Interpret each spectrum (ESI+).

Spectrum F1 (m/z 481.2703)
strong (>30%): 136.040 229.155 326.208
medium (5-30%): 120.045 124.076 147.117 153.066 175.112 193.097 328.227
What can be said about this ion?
The ion is C28H37N2O5+. (p = 0.97). tR 3.9 min.
Peak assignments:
  m/z 328.227 C21H30NO2+ (C7H7NO3 lost)
  m/z 326.208 C18H30O5+•
  m/z 229.155 C11H21N2O3+
  m/z 193.097 C10H13N2O2+
  m/z 175.112 C12H15O+
  m/z 153.066 C7H9N2O2+
  m/z 147.117 C11H15+
  m/z 136.040 C7H6NO2+
  m/z 124.076 C7H10NO+
  m/z 120.045 C7H6NO+

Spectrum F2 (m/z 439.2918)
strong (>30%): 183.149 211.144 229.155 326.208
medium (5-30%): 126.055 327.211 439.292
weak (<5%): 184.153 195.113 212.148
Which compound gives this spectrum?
C22H39N4O5+; most likely C22H38N4O5 as [M+H]+. No structure assigned. (p = 1.00). tR 2.9 min.
Ranked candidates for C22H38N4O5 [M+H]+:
  CC(C)CC(N)C(=O)N1CCCC1C(=O)N1CCCC1C(=O)NC(CC(C)C)C(=O)O 9%
  CCC(C)C(N)C(=O)N1CCCC1C(=O)N1CCCC1C(=O)NC(CC(C)C)C(=O)O (in silico) 7%
  CCC(C)C(NC(=O)C1CCCN1C(=O)C1CCCN1C(=O)C(N)CC(C)C)C(=O)O (in silico) 4%
  CCC(C)C(N)C(=O)N1CCCC1C(=O)N1CCCC1C(=O)NC(C(=O)O)C(C)CC (in silico) 4%
  other 76%
Peak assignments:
  m/z 439.292 precursor
  m/z 326.208 C16H28N3O4+ (C6H11NO lost)
  m/z 229.155 C11H21N2O3+
  m/z 211.144 C11H19N2O2+
  m/z 183.149 C10H19N2O+
  m/z 126.055 C6H8NO2+

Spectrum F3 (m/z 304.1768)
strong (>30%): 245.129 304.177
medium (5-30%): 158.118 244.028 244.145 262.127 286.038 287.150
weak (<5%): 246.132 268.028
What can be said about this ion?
C15H22N5O2+; most likely C15H21N5O2 as [M+H]+. No structure assigned. (p = 0.93). tR 1.5 min.
Ranked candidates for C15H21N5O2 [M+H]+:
  N=C(N)NCCCC1NC(=O)C(Cc2ccccc2)NC1=O 43%
  other 57%
Peak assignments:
  m/z 304.177 precursor
  m/z 287.150 C15H19N4O2+ (NH3 lost)
  m/z 245.129 C14H17N2O2+ (CH5N3 lost)
  m/z 244.145 C14H18N3O+ (CH4N2O lost)
  m/z 158.118 C8H16NO2+ (C7H6N4 lost)

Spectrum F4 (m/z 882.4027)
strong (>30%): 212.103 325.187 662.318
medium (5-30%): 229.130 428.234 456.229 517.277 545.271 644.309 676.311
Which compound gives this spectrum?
No confident match or formula. tR 2.9 min.

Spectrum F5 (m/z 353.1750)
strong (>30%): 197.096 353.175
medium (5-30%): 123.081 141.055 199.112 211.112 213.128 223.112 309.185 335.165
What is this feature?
The ion is C22H25O4+. (p = 0.99). tR 3.9 min.
Peak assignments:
  m/z 353.175 precursor
  m/z 335.165 C22H23O3+ (H2O lost)
  m/z 309.185 C21H25O2+ (CO2 lost)
  m/z 223.112 C16H15O+ (C6H10O3 lost)
  m/z 213.128 C15H17O+ (C7H8O3 lost)
  m/z 211.112 C15H15O+ (C7H10O3 lost)
  m/z 199.112 C14H15O+ (C8H10O3 lost)
  m/z 197.096 C14H13O+ (C8H12O3 lost)
  m/z 141.055 C7H9O3+
  m/z 123.081 C8H11O+

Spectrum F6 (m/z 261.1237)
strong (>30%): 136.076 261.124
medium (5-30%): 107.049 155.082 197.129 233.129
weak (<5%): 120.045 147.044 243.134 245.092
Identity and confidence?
[M+H]+ of C14H16N2O3: cyclo(tyrosyl-prolyl), O=C1NC(Cc2ccc(O)cc2)C(=O)N2CCCC12, or an isomer much like it. (p = 0.94). tR 1.5 min.
Ranked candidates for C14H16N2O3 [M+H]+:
  cyclo(tyrosyl-prolyl), O=C1NC(Cc2ccc(O)cc2)C(=O)N2CCCC12 50%
  other 50%
Peak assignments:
  m/z 261.124 precursor
  m/z 245.092 C13H13N2O3+ (CH4 lost)
  m/z 233.129 C13H17N2O2+ (CO lost)
  m/z 155.082 C7H11N2O2+ (C7H6O lost)
  m/z 147.044 C9H7O2+ (C5H10N2O lost)
  m/z 136.076 C8H10NO+ (C6H7NO2 lost)
  m/z 120.045 C7H6NO+ (C7H11NO2 lost)
  m/z 107.049 C7H7O+ (C7H10N2O2 lost)

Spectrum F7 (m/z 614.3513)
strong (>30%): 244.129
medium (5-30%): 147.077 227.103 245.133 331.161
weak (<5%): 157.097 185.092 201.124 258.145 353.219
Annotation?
No annotation. tR 2.3 min.

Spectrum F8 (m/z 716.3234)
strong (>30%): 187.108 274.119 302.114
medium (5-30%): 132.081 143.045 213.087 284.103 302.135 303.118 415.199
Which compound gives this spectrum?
C33H46N7O11+; most likely C33H45N7O11 as [M+H]+. No structure assigned. (p = 1.00). tR 3.4 min.
Peak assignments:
  m/z 415.199 C21H27N4O5+
  m/z 302.135 C12H20N3O6+
  m/z 284.103 C15H14N3O3+
  m/z 274.119 C14H16N3O3+
  m/z 213.087 C9H13N2O4+
  m/z 187.108 C8H15N2O3+
  m/z 143.045 C5H7N2O3+
  m/z 132.081 C9H10N+

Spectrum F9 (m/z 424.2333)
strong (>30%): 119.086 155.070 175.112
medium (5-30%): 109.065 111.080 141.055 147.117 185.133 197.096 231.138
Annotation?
C22H34NO7+; most likely C22H30O7 as [M+NH4]+. No structure assigned. (p = 0.98). tR 3.9 min.
Peak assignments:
  m/z 231.138 C15H19O2+ (C7H15NO5 lost)
  m/z 197.096 C14H13O+
  m/z 185.133 C14H17+
  m/z 175.112 C12H15O+
  m/z 155.070 C8H11O3+
  m/z 147.117 C11H15+
  m/z 141.055 C7H9O3+
  m/z 119.086 C9H11+
  m/z 111.080 C7H11O+
  m/z 109.065 C7H9O+

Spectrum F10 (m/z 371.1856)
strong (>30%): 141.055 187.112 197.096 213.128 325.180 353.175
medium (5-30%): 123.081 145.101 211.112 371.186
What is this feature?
The ion is C22H27O5+. (p = 1.00). tR 3.9 min.
Peak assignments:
  m/z 371.186 precursor
  m/z 353.175 C22H25O4+ (H2O lost)
  m/z 325.180 C21H25O3+ (CH2O2 lost)
  m/z 213.128 C15H17O+ (C7H10O4 lost)
  m/z 211.112 C15H15O+ (C7H12O4 lost)
  m/z 197.096 C14H13O+ (C8H14O4 lost)
  m/z 187.112 C13H15O+ (C9H12O4 lost)
  m/z 145.101 C11H13+
  m/z 141.055 C7H9O3+
  m/z 123.081 C8H11O+

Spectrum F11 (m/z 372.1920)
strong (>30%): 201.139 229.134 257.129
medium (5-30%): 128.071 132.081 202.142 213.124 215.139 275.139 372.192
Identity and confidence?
C20H26N3O4+; most likely C20H25N3O4 as [M+H]+. No structure assigned. (p = 0.97). tR 2.9 min.
Peak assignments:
  m/z 372.192 precursor
  m/z 275.139 C15H19N2O3+ (C5H7NO lost)
  m/z 257.129 C15H17N2O2+ (C5H9NO2 lost)
  m/z 229.134 C14H17N2O+ (C6H9NO3 lost)
  m/z 215.139 C10H19N2O3+ (C10H7NO lost)
  m/z 213.124 C10H17N2O3+ (C10H9NO lost)
  m/z 201.139 C13H17N2+ (C7H9NO4 lost)
  m/z 132.081 C9H10N+
  m/z 128.071 C6H10NO2+

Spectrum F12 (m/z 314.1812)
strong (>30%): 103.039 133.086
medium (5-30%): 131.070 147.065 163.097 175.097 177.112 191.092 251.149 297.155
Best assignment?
C12H28NO8+; most likely C12H24O8 as [M+NH4]+. No structure assigned. (p = 0.97). tR 1.7 min.
Peak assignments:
  m/z 297.155 C12H25O8+ (NH3 lost)
  m/z 251.149 C11H23O6+ (CH5NO2 lost)
  m/z 177.112 C8H17O4+ (C4H11NO4 lost)
  m/z 163.097 C7H15O4+ (C5H13NO4 lost)
  m/z 147.065 C6H11O4+ (C6H17NO4 lost)
  m/z 133.086 C6H13O3+ (C6H15NO5 lost)
  m/z 131.070 C6H11O3+ (C6H17NO5 lost)
  m/z 103.039 C4H7O3+

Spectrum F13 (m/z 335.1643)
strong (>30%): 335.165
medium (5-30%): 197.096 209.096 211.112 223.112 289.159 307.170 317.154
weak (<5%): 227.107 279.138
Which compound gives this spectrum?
The ion is C22H23O3+. (p = 0.99). tR 3.9 min.
Peak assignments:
  m/z 335.165 precursor
  m/z 317.154 C22H21O2+ (H2O lost)
  m/z 307.170 C21H23O2+ (CO lost)
  m/z 289.159 C21H21O+ (CH2O2 lost)
  m/z 279.138 C19H19O2+ (C3H4O lost)
  m/z 227.107 C15H15O2+ (C7H8O lost)
  m/z 223.112 C16H15O+ (C6H8O2 lost)
  m/z 211.112 C15H15O+ (C7H8O2 lost)
  m/z 209.096 C15H13O+ (C7H10O2 lost)
  m/z 197.096 C14H13O+ (C8H10O2 lost)

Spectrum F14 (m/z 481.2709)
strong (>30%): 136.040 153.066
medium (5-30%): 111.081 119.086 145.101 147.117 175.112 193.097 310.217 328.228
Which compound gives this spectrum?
The ion is C28H37N2O5+. (p = 0.97). tR 3.8 min.
Peak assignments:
  m/z 328.228 C21H30NO2+ (C7H7NO3 lost)
  m/z 310.217 C21H28NO+ (C7H9NO4 lost)
  m/z 193.097 C10H13N2O2+
  m/z 175.112 C12H15O+
  m/z 153.066 C7H9N2O2+
  m/z 147.117 C11H15+
  m/z 145.101 C11H13+
  m/z 136.040 C7H6NO2+
  m/z 119.086 C9H11+
  m/z 111.081 C7H11O+

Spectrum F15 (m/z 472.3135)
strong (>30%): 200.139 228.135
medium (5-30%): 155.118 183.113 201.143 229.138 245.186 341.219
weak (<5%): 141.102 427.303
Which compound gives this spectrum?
Not annotated. tR 3.2 min.

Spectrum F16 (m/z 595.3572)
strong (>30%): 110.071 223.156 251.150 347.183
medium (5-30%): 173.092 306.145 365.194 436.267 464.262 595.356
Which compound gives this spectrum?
C27H47N8O7+; most likely C27H46N8O7 as [M+H]+. No structure assigned. (p = 0.99). tR 2.5 min.
Peak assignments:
  m/z 595.356 precursor
  m/z 464.262 C21H34N7O5+ (C6H13NO2 lost)
  m/z 436.267 C20H34N7O4+ (C7H13NO3 lost)
  m/z 365.194 C16H25N6O4+
  m/z 306.145 C15H20N3O4+
  m/z 251.150 C12H19N4O2+
  m/z 223.156 C11H19N4O+
  m/z 173.092 C7H13N2O3+
  m/z 110.071 C5H8N3+

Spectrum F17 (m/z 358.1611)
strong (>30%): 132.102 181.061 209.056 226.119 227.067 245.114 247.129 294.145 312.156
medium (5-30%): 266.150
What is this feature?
C15H24N3O7+; most likely C15H23N3O7 as [M+H]+. No structure assigned. (p = 0.82). tR 2.0 min.
Peak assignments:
  m/z 312.156 C14H22N3O5+ (CH2O2 lost)
  m/z 294.145 C14H20N3O4+ (CH2O2 + H2O lost)
  m/z 266.150 C13H20N3O3+ (C2H4O4 lost)
  m/z 247.129 C10H19N2O5+ (C5H5NO2 lost)
  m/z 245.114 C10H17N2O5+ (C5H7NO2 lost)
  m/z 227.067 C9H11N2O5+ (C6H13NO2 lost)
  m/z 226.119 C10H16N3O3+ (C5H8O4 lost)
  m/z 209.056 C9H9N2O4+ (C6H15NO3 lost)
  m/z 181.061 C8H9N2O3+ (C7H15NO4 lost)
  m/z 132.102 C6H14NO2+

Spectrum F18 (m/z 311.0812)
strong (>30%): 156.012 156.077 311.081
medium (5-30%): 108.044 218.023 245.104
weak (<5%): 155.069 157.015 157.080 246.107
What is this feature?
[M+H]+, C12H14N4O4S, c1c(NS(=O)(=O)c2ccc(N)cc2)nc(OC)nc1OC, Sulfadimethoxine [level 2] Regioisomers cannot be ruled out by MS2. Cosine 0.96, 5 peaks. tR 3.8 min.
Peak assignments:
  m/z 311.081 precursor
  m/z 245.104 C12H13N4O2+ (H2O2S lost)
  m/z 218.023 C6H8N3O4S+ from *S(=O)(=O)Nc1cc(OC)nc(OC)n1
  m/z 156.077 C6H10N3O2+ from *Nc1cc(OC)nc(OC)n1
  m/z 156.012 C6H6NO2S+ from *S(=O)(=O)c1ccc(N)cc1
  m/z 108.044 C6H6NO+

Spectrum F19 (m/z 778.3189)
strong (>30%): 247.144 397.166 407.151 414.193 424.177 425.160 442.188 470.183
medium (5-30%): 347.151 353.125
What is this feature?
Unknown. tR 3.3 min.

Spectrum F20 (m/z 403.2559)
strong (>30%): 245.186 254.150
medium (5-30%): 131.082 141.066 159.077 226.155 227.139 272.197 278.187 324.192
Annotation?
C18H35N4O6+; most likely C18H34N4O6 as [M+H]+. No structure assigned. (p = 0.98). tR 2.6 min.
Peak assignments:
  m/z 324.192 C16H26N3O4+ (C2H9NO2 lost)
  m/z 278.187 C15H24N3O2+ (C3H11NO4 lost)
  m/z 272.197 C13H26N3O3+ (C5H9NO3 lost)
  m/z 254.150 C12H20N3O3+ (C6H15NO3 lost)
  m/z 245.186 C12H25N2O3+ (C6H10N2O3 lost)
  m/z 227.139 C11H19N2O3+ (C7H16N2O3 lost)
  m/z 226.155 C11H20N3O2+ (C7H15NO4 lost)
  m/z 159.077 C6H11N2O3+
  m/z 141.066 C6H9N2O2+
  m/z 131.082 C5H11N2O2+

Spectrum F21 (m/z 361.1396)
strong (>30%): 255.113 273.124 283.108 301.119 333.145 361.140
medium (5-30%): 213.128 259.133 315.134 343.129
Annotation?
C18H21N2O6+; most likely C18H20N2O6 as [M+H]+. No structure assigned. (p = 0.92). tR 3.6 min.
Ranked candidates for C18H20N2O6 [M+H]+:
  CC1=C(CCC(=O)O)C(=Cc2[nH]c(C=O)c(C)c2CCC(=O)O)NC1=O (in silico) 9%
  Cc1c(-c2[nH]c(C=O)c(CCC(=O)O)c2C)[nH]c(C=O)c1CCC(=O)O (in silico) 3%
  Cc1c(C=O)[nH]c(-c2[nH]c(C=O)c(C)c2CCC(=O)O)c1CCC(=O)O (in silico) 3%
  other 85%
Peak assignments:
  m/z 361.140 precursor
  m/z 343.129 C18H19N2O5+ (H2O lost)
  m/z 333.145 C17H21N2O5+ (CO lost)
  m/z 315.134 C17H19N2O4+ (CH2O2 lost)
  m/z 301.119 C16H17N2O4+ (C2H4O2 lost)
  m/z 283.108 C16H15N2O3+ (C2H6O3 lost)
  m/z 273.124 C15H17N2O3+ (C3H4O3 lost)
  m/z 259.133 C16H19O3+ (C2H2N2O3 lost)
  m/z 255.113 C15H15N2O2+ (C3H6O4 lost)
  m/z 213.128 C15H17O+ (C3H4N2O5 lost)

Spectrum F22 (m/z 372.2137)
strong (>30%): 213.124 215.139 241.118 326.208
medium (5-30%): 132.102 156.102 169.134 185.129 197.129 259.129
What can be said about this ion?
C17H30N3O6+; most likely C17H29N3O6 as [M+H]+. No structure assigned. (p = 0.96). tR 3.1 min.
Peak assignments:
  m/z 326.208 C16H28N3O4+ (CH2O2 lost)
  m/z 259.129 C11H19N2O5+ (C6H11NO lost)
  m/z 241.118 C11H17N2O4+ (C6H13NO2 lost)
  m/z 215.139 C10H19N2O3+ (C7H11NO3 lost)
  m/z 213.124 C10H17N2O3+ (C7H13NO3 lost)
  m/z 197.129 C10H17N2O2+ (C7H13NO4 lost)
  m/z 185.129 C9H17N2O2+ (C8H13NO4 lost)
  m/z 169.134 C9H17N2O+
  m/z 156.102 C8H14NO2+
  m/z 132.102 C6H14NO2+

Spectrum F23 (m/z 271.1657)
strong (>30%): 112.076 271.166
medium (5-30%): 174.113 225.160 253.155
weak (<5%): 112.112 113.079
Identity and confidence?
C13H23N2O4+; most likely C13H22N2O4 as [M+H]+. No structure assigned. Likely class: Carboxylic acids and derivatives. (p = 0.98). tR 1.5 min.
Peak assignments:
  m/z 271.166 precursor
  m/z 253.155 C13H21N2O3+ (H2O lost)
  m/z 225.160 C12H21N2O2+ (CH2O2 lost)
  m/z 174.113 C8H16NO3+ (C5H7NO lost)
  m/z 112.076 C6H10NO+ (C7H13NO3 lost)

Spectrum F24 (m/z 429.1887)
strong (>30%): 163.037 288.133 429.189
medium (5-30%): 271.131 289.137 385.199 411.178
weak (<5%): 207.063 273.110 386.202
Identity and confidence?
C22H30NaO7+; most likely C22H30O7 as [M+Na]+. No structure assigned. (p = 0.99). tR 3.9 min.
Peak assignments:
  m/z 429.189 precursor
  m/z 411.178 C22H28NaO6+ (H2O lost)
  m/z 385.199 C21H30NaO5+ (CO2 lost)
  m/z 288.133 C15H21NaO4+•
  m/z 273.110 C14H18NaO4+ (C8H12O3 lost)
  m/z 271.131 C15H20NaO3+ (C7H10O4 lost)
  m/z 207.063 C9H12NaO4+
  m/z 163.037 C7H8NaO3+

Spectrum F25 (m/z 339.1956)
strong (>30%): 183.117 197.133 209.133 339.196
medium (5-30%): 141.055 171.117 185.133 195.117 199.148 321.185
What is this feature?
The ion is C22H27O3+. (p = 1.00). tR 3.8 min.
Peak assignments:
  m/z 339.196 precursor
  m/z 321.185 C22H25O2+ (H2O lost)
  m/z 209.133 C16H17+ (C6H10O3 lost)
  m/z 199.148 C15H19+ (C7H8O3 lost)
  m/z 197.133 C15H17+ (C7H10O3 lost)
  m/z 195.117 C15H15+ (C7H12O3 lost)
  m/z 185.133 C14H17+ (C8H10O3 lost)
  m/z 183.117 C14H15+ (C8H12O3 lost)
  m/z 171.117 C13H15+ (C9H12O3 lost)
  m/z 141.055 C7H9O3+ (C15H18 lost)

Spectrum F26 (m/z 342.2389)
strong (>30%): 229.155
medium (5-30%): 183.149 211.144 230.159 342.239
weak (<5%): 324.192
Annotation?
[M+H]+ of diprotin A (C17H31N3O4); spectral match. CCC(C)C(N)C(=O)N1CCCC1C(=O)NC(C(=O)O)C(C)CC Stereochemistry is not determined. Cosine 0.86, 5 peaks. tR 2.5 min.
Peak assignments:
  m/z 342.239 precursor
  m/z 229.155 C11H21N2O3+ (C6H11NO lost)
  m/z 211.144 C11H19N2O2+ (C6H13NO2 lost)
  m/z 183.149 C10H19N2O+ (C7H13NO3 lost)

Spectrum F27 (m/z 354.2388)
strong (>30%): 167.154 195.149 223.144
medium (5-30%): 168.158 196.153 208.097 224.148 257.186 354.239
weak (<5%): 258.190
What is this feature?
C18H32N3O4+; most likely C18H31N3O4 as [M+H]+. No structure assigned. (p = 0.92). tR 2.8 min.
Peak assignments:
  m/z 354.239 precursor
  m/z 257.186 C13H25N2O3+ (C5H7NO lost)
  m/z 223.144 C12H19N2O2+ (C6H13NO2 lost)
  m/z 208.097 C11H14NO3+ (C7H18N2O lost)
  m/z 195.149 C11H19N2O+ (C7H13NO3 lost)
  m/z 167.154 C10H19N2+ (C8H13NO4 lost)

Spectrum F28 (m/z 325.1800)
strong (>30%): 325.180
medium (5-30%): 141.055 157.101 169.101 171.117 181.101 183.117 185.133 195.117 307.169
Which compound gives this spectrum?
The ion is C21H25O3+. (p = 1.00). tR 3.9 min.
Peak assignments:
  m/z 325.180 precursor
  m/z 307.169 C21H23O2+ (H2O lost)
  m/z 195.117 C15H15+ (C6H10O3 lost)
  m/z 185.133 C14H17+ (C7H8O3 lost)
  m/z 183.117 C14H15+ (C7H10O3 lost)
  m/z 181.101 C14H13+ (C7H12O3 lost)
  m/z 171.117 C13H15+ (C8H10O3 lost)
  m/z 169.101 C13H13+ (C8H12O3 lost)
  m/z 157.101 C12H13+ (C9H12O3 lost)
  m/z 141.055 C7H9O3+ (C14H16 lost)

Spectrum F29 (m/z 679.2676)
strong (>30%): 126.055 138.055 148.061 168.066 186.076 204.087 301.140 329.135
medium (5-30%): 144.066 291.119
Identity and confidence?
[M+H]+ of (NAG)(anNAM)-Ae (C27H42N4O16); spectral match. CC(=O)NC1C(OC2C3COC(O3)C(NC(C)=O)C2OC(C)C(=O)NC(C)C(=O)NC(CCC(=O)O)C(=O)O)OC(CO)C(O)C1O. tR 1.5 min.
Peak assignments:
  m/z 329.135 C14H21N2O7+
  m/z 301.140 C13H21N2O6+
  m/z 291.119 C11H19N2O7+ from *OC(C)C(=O)NC(C)C(=O)NC(CCC(=O)O)C(=O)O
  m/z 204.087 C8H14NO5+ HexNAc oxonium
  m/z 186.076 C8H12NO4+
  m/z 168.066 C8H10NO3+
  m/z 148.061 C5H10NO4+ from *NC(CCC(=O)O)C(=O)O
  m/z 144.066 C6H10NO3+
  m/z 138.055 C7H8NO2+
  m/z 126.055 C6H8NO2+

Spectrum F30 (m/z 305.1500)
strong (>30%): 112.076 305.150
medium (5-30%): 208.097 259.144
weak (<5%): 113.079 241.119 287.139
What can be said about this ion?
C16H21N2O4+; most likely C16H20N2O4 as [M+H]+. No structure assigned. (p = 0.97). tR 2.0 min.
Ranked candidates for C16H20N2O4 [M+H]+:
  CC(=O)N1CCCC1C(=O)NC(Cc1ccccc1)C(=O)O 23%
  CC(=O)NC(Cc1ccccc1)C(=O)N1CCCC1C(=O)O 4%
  other 73%
Peak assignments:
  m/z 305.150 precursor
  m/z 259.144 C15H19N2O2+ (CH2O2 lost)
  m/z 208.097 C11H14NO3+ (C5H7NO lost)
  m/z 112.076 C6H10NO+ (C10H11NO3 lost)

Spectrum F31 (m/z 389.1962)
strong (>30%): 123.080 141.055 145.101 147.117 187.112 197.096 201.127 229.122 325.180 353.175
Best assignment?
The ion is C22H29O6+. (p = 1.00). tR 3.9 min.
Peak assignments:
  m/z 353.175 C22H25O4+ (2 H2O lost)
  m/z 325.180 C21H25O3+ (CH2O2 + H2O lost)
  m/z 229.122 C15H17O2+ (C7H12O4 lost)
  m/z 201.127 C14H17O+ (C8H12O5 lost)
  m/z 197.096 C14H13O+ (C8H16O5 lost)
  m/z 187.112 C13H15O+
  m/z 147.117 C11H15+
  m/z 145.101 C11H13+
  m/z 141.055 C7H9O3+
  m/z 123.080 C8H11O+

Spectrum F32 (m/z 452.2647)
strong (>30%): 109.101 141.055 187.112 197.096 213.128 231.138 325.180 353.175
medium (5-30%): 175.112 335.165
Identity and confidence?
C24H38NO7+; most likely C24H34O7 as [M+NH4]+. No structure assigned. (p = 0.99). tR 3.9 min.
Peak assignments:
  m/z 353.175 C22H25O4+ (C2H13NO3 lost)
  m/z 335.165 C22H23O3+ (C2H15NO4 lost)
  m/z 325.180 C21H25O3+ (C3H13NO4 lost)
  m/z 231.138 C15H19O2+
  m/z 213.128 C15H17O+
  m/z 197.096 C14H13O+
  m/z 187.112 C13H15O+
  m/z 175.112 C12H15O+
  m/z 141.055 C7H9O3+
  m/z 109.101 C8H13+

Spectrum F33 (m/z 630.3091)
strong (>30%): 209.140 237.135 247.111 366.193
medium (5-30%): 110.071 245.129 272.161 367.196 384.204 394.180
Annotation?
C30H44N7O6S+; most likely C30H43N7O6S as [M+H]+. No structure assigned. (p = 0.98). tR 2.7 min.
Ranked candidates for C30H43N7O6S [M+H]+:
  CSCCC(NC(=O)C1CCCN1C(=O)C(Cc1ccccc1)NC(=O)C(NC(=O)C(N)Cc1cnc[nH]1)C(C)C)C(=O)O (in silico) 17%
  other 83%
Peak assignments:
  m/z 272.161 C12H22N3O4+
  m/z 245.129 C14H17N2O2+
  m/z 237.135 C11H17N4O2+
  m/z 209.140 C10H17N4O+
  m/z 110.071 C5H8N3+

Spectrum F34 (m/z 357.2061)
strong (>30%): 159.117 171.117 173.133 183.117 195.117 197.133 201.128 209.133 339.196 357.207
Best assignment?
The ion is C22H29O4+. (p = 1.00). tR 3.8 min.
Peak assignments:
  m/z 357.207 precursor
  m/z 339.196 C22H27O3+ (H2O lost)
  m/z 209.133 C16H17+ (C6H12O4 lost)
  m/z 201.128 C14H17O+ (C8H12O3 lost)
  m/z 197.133 C15H17+ (C7H12O4 lost)
  m/z 195.117 C15H15+ (C7H14O4 lost)
  m/z 183.117 C14H15+ (C8H14O4 lost)
  m/z 173.133 C13H17+ (C9H12O4 lost)
  m/z 171.117 C13H15+ (C9H14O4 lost)
  m/z 159.117 C12H15+ (C10H14O4 lost)

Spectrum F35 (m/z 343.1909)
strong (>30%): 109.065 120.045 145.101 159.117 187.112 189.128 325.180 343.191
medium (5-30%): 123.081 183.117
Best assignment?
The ion is C21H27O4+. (p = 1.00). tR 3.9 min.
Peak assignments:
  m/z 343.191 precursor
  m/z 325.180 C21H25O3+ (H2O lost)
  m/z 189.128 C13H17O+ (C8H10O3 lost)
  m/z 187.112 C13H15O+ (C8H12O3 lost)
  m/z 183.117 C14H15+ (C7H12O4 lost)
  m/z 159.117 C12H15+ (C9H12O4 lost)
  m/z 145.101 C11H13+ (C10H14O4 lost)
  m/z 123.081 C8H11O+
  m/z 109.065 C7H9O+

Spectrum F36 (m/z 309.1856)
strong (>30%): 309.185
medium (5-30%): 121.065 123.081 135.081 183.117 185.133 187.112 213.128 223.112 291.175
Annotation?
The ion is C21H25O2+. (p = 0.99). tR 3.9 min.
Peak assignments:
  m/z 309.185 precursor
  m/z 291.175 C21H23O+ (H2O lost)
  m/z 223.112 C16H15O+ (C5H10O lost)
  m/z 213.128 C15H17O+ (C6H8O lost)
  m/z 187.112 C13H15O+ (C8H10O lost)
  m/z 185.133 C14H17+ (C7H8O2 lost)
  m/z 183.117 C14H15+ (C7H10O2 lost)
  m/z 135.081 C9H11O+ (C12H14O lost)
  m/z 123.081 C8H11O+ (C13H14O lost)
  m/z 121.065 C8H9O+ (C13H16O lost)

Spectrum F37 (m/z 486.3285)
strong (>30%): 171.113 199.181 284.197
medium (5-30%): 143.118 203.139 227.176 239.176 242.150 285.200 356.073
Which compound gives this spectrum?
C23H44N5O6+; most likely C23H43N5O6 as [M+H]+. No structure assigned. (p = 1.00). tR 3.2 min.
Peak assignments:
  m/z 284.197 C14H26N3O3+
  m/z 242.150 C11H20N3O3+
  m/z 239.176 C13H23N2O2+
  m/z 227.176 C12H23N2O2+
  m/z 203.139 C9H19N2O3+
  m/z 199.181 C11H23N2O+
  m/z 171.113 C8H15N2O2+
  m/z 143.118 C7H15N2O+

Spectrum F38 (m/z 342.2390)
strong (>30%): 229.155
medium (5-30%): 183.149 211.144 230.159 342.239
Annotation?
[M+H]+ of C17H31N3O4: diprotin A, CCC(C)C(N)C(=O)N1CCCC1C(=O)NC(C(=O)O)C(C)CC, or an isomer much like it. (p = 0.98). tR 2.7 min.
Ranked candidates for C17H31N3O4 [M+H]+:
  diprotin A, CCC(C)C(N)C(=O)N1CCCC1C(=O)NC(C(=O)O)C(C)CC 20%
  Leu-Pro-Ile, CCC(C)C(NC(=O)C1CCCN1C(=O)C(N)CC(C)C)C(=O)O 7%
  Ile-Pro-Leu, CCC(C)C(N)C(=O)N1CCCC1C(=O)NC(CC(C)C)C(=O)O 6%
  Leu-Pro-Leu, CC(C)CC(N)C(=O)N1CCCC1C(=O)NC(CC(C)C)C(=O)O 5%
  other 62%
Peak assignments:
  m/z 342.239 precursor
  m/z 229.155 C11H21N2O3+ (C6H11NO lost)
  m/z 211.144 C11H19N2O2+ (C6H13NO2 lost)
  m/z 183.149 C10H19N2O+ (C7H13NO3 lost)

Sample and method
Species: Lysobacter sp. YR284
Acquired on: Q Exactive
Medium: R2A
Extract: methanol-water (1:1)
Method: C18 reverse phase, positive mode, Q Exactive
Strain: Lysobacter sp. YR284
Material: culture supernatant
Dataset: Populus trees 153 microbial isolates
Repository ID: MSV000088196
